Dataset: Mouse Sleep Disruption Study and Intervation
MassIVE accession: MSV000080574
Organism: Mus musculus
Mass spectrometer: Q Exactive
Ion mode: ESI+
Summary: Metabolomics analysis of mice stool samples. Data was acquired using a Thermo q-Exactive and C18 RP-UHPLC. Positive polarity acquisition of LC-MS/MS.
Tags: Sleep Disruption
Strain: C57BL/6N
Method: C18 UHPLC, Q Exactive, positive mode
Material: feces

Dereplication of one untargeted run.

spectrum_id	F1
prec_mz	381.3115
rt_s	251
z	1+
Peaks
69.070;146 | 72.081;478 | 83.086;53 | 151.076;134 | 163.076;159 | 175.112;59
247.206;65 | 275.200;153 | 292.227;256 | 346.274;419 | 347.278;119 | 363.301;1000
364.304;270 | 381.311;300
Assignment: Composition C22H41N2O3+; not identified further.
Peaks:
  m/z 69.070 C5H9+
  m/z 72.081 C4H10N+
  m/z 83.086 C6H11+
  m/z 151.076 C9H11O2+
  m/z 163.076 C10H11O2+
  m/z 175.112 C12H15O+
  m/z 247.206 C17H27O+
  m/z 292.227 C18H30NO2+ (C4H11NO lost)
  m/z 346.274 C22H36NO2+ (H2O + NH3 lost)
  m/z 363.301 C22H39N2O2+ (H2O lost)
  m/z 381.311 precursor

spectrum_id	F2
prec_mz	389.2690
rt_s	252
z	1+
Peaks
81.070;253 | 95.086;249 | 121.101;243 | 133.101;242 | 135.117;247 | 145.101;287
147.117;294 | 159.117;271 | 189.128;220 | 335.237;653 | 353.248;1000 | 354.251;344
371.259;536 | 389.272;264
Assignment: Composition C24H37O4+; not identified further. Likely class: Steroids and steroid derivatives.
Peaks:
  m/z 81.070 C6H9+
  m/z 95.086 C7H11+
  m/z 121.101 C9H13+
  m/z 133.101 C10H13+
  m/z 135.117 C10H15+
  m/z 145.101 C11H13+
  m/z 147.117 C11H15+
  m/z 159.117 C12H15+
  m/z 189.128 C13H17O+
  m/z 335.237 C24H31O+ (3 H2O lost)
  m/z 353.248 C24H33O2+ (2 H2O lost)
  m/z 371.259 C24H35O3+ (H2O lost)
  m/z 389.272 precursor

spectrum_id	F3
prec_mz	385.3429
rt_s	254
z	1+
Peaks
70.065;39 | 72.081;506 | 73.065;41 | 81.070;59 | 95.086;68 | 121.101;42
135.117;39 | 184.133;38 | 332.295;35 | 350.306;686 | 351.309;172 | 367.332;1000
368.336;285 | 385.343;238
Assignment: C22H45N2O3+; most likely C22H44N2O3 as [M+H]+. No structure assigned.
Peaks:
  m/z 72.081 C4H10N+
  m/z 73.065 C4H9O+
  m/z 81.070 C6H9+
  m/z 95.086 C7H11+
  m/z 121.101 C9H13+
  m/z 350.306 C22H40NO2+ (H2O + NH3 lost)
  m/z 367.332 C22H43N2O2+ (H2O lost)
  m/z 385.343 precursor

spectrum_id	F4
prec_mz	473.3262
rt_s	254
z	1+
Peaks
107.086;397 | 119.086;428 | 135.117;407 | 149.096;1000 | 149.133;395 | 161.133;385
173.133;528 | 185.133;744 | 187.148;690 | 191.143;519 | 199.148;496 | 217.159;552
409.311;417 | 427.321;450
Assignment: Level 3: related to the [M+H]+ ion of a known compound, C=C(C)C1CCC2(C(=O)O)CCC3(C)C(CCC4C5(C)CCC(=O)C(C)(C)C5C(O)CC43C)C12, with +O -CH2 (+1.9793 Da). That gives C29H44O5 ([M+H]+). The link is tentative.
Peaks:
  m/z 107.086 C8H11+
  m/z 119.086 C9H11+
  m/z 135.117 C10H15+
  m/z 149.096 C10H13O+
  m/z 149.133 C11H17+
  m/z 161.133 C12H17+
  m/z 173.133 C13H17+
  m/z 185.133 C14H17+
  m/z 187.148 C14H19+
  m/z 191.143 C13H19O+
  m/z 199.148 C15H19+
  m/z 217.159 C15H21O+
  m/z 409.311 C28H41O2+ (CH2O2 + H2O lost)

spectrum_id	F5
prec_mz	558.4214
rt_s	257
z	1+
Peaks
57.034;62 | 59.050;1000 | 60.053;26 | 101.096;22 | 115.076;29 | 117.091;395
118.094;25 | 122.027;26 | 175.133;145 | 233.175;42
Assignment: PPG (9), CC(O)COC(C)COC(C)COC(C)COC(C)COC(C)COC(C)COC(C)COC(C)CO; C27H56O10, [M+NH4]+. No standard was run. Likely class: Organooxygen compounds.
Peaks:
  m/z 57.034 C3H5O+
  m/z 59.050 C3H7O+
  m/z 117.091 C6H13O2+
  m/z 175.133 C9H19O3+
  m/z 233.175 C12H25O4+
Ranked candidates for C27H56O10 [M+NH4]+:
  PPG (9), CC(O)COC(C)COC(C)COC(C)COC(C)COC(C)COC(C)COC(C)COC(C)CO, p=0.97
  other, p=0.03

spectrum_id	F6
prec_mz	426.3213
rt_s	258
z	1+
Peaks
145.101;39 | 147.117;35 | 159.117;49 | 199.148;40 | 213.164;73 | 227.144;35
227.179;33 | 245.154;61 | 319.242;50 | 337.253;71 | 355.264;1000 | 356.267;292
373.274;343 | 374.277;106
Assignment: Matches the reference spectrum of cholic acid. Formula C24H40O5, ion [M+NH4]+, structure CC(CCC(=O)O)C1CCC2C3C(O)CC4CC(O)CCC4(C)C3CC(O)C12C. Belongs to Lipids and lipid-like molecules / Steroids and steroid derivatives.
Peaks:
  m/z 145.101 C11H13+
  m/z 147.117 C11H15+
  m/z 159.117 C12H15+
  m/z 199.148 C15H19+
  m/z 213.164 C16H21+
  m/z 227.144 C16H19O+
  m/z 227.179 C17H23+
  m/z 337.253 C24H33O+ (H11NO4 lost)
  m/z 355.264 C24H35O2+ (H9NO3 lost)
  m/z 373.274 C24H37O3+ (2 H2O + NH3 lost)

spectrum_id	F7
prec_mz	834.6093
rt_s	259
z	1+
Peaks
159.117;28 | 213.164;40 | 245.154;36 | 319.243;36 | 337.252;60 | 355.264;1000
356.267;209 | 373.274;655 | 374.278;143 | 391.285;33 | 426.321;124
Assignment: Composition C48H84NO10+; not identified further.
Peaks:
  m/z 213.164 C16H21+
  m/z 337.252 C24H33O+
  m/z 355.264 C24H35O2+
  m/z 373.274 C24H37O3+
  m/z 426.321 C24H44NO5+

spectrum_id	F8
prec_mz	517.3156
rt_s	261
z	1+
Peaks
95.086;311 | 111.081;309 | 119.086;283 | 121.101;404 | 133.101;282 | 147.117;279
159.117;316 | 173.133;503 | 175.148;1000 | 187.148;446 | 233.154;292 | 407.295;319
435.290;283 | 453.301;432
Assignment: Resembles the [M+H]+ spectrum of ilexgeninA (CC1CCC2(C(=O)O)CCC3(C)C(=CCC4C5(C)CCC(O)C(C)(C(=O)O)C5CCC43C)C2C1(C)O, m/z 503.3367); the precursor differs by +O -H2. Formula C30H44O7, [M+H]+. Most simply CH2 oxidized to a carbonyl, position undetermined. Treat the relationship as a lead only.
Peaks:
  m/z 95.086 C7H11+
  m/z 119.086 C9H11+
  m/z 121.101 C9H13+
  m/z 133.101 C10H13+
  m/z 147.117 C11H15+
  m/z 159.117 C12H15+
  m/z 173.133 C13H17+
  m/z 175.148 C13H19+
  m/z 187.148 C14H19+
  m/z 233.154 C15H21O2+
  m/z 407.295 C28H39O2+
  m/z 435.290 C29H39O3+ (CH6O4 lost)
  m/z 453.301 C29H41O4+ (CH2O2 + H2O lost)

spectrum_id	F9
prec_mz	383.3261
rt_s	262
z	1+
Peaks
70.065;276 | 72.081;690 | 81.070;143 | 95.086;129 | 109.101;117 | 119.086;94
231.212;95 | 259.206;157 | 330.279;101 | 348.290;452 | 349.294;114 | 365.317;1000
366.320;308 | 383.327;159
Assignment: C22H43N2O3+; most likely C22H42N2O3 as [M+H]+. No structure assigned.
Peaks:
  m/z 70.065 C4H8N+
  m/z 72.081 C4H10N+
  m/z 81.070 C6H9+
  m/z 95.086 C7H11+
  m/z 109.101 C8H13+
  m/z 119.086 C9H11+
  m/z 330.279 C22H36NO+ (2 H2O + NH3 lost)
  m/z 348.290 C22H38NO2+ (H2O + NH3 lost)
  m/z 365.317 C22H41N2O2+ (H2O lost)
  m/z 383.327 precursor

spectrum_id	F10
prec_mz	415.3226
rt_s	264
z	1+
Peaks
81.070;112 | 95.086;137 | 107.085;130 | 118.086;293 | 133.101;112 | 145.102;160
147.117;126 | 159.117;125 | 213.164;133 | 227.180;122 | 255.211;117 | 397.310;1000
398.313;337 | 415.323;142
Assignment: Composition C27H43O3+; not identified further. Likely class: Steroids and steroid derivatives.
Peaks:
  m/z 81.070 C6H9+
  m/z 95.086 C7H11+
  m/z 107.085 C8H11+
  m/z 133.101 C10H13+
  m/z 145.102 C11H13+
  m/z 147.117 C11H15+
  m/z 159.117 C12H15+
  m/z 213.164 C16H21+
  m/z 227.180 C17H23+
  m/z 255.211 C19H27+
  m/z 397.310 C27H41O2+ (H2O lost)
  m/z 415.323 precursor

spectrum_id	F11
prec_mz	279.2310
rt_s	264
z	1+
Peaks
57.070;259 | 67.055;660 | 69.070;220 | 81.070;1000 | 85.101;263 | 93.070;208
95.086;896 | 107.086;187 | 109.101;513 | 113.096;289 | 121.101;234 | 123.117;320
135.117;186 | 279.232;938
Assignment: Composition C18H31O2+; not identified further. Likely class: Fatty Acyls.
Peaks:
  m/z 57.070 C4H9+
  m/z 67.055 C5H7+
  m/z 69.070 C5H9+
  m/z 81.070 C6H9+
  m/z 85.101 C6H13+
  m/z 93.070 C7H9+
  m/z 95.086 C7H11+
  m/z 107.086 C8H11+
  m/z 109.101 C8H13+
  m/z 113.096 C7H13O+
  m/z 121.101 C9H13+
  m/z 123.117 C9H15+
  m/z 135.117 C10H15+
  m/z 279.232 precursor

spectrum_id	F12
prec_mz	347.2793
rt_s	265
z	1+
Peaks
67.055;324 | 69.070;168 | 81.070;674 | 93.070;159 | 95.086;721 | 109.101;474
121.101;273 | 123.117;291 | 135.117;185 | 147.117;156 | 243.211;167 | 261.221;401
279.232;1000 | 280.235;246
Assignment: C19H39O5+; most likely C19H38O5 as [M+H]+. No structure assigned. Likely class: Fatty Acyls.
Peaks:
  m/z 67.055 C5H7+
  m/z 69.070 C5H9+
  m/z 81.070 C6H9+
  m/z 93.070 C7H9+
  m/z 95.086 C7H11+
  m/z 109.101 C8H13+
  m/z 121.101 C9H13+
  m/z 123.117 C9H15+
  m/z 135.117 C10H15+
  m/z 147.117 C11H15+
  m/z 243.211 C18H27+
  m/z 261.221 C18H29O+ (CH10O4 lost)
  m/z 279.232 C18H31O2+ (CH8O3 lost)
Ranked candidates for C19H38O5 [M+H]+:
  methyl 9,10,18-trihydroxyoctadecanoate, COC(=O)CCCCCCCC(O)C(O)CCCCCCCCO, p=0.04
  9,18-dihydroxy-10-methoxyoctadecanoic acid, COC(CCCCCCCCO)C(O)CCCCCCCC(=O)O, p=0.04
  10,18-dihydroxy-9-methoxyoctadecanoic acid, COC(CCCCCCCC(=O)O)C(O)CCCCCCCCO, p=0.04
  other, p=0.88
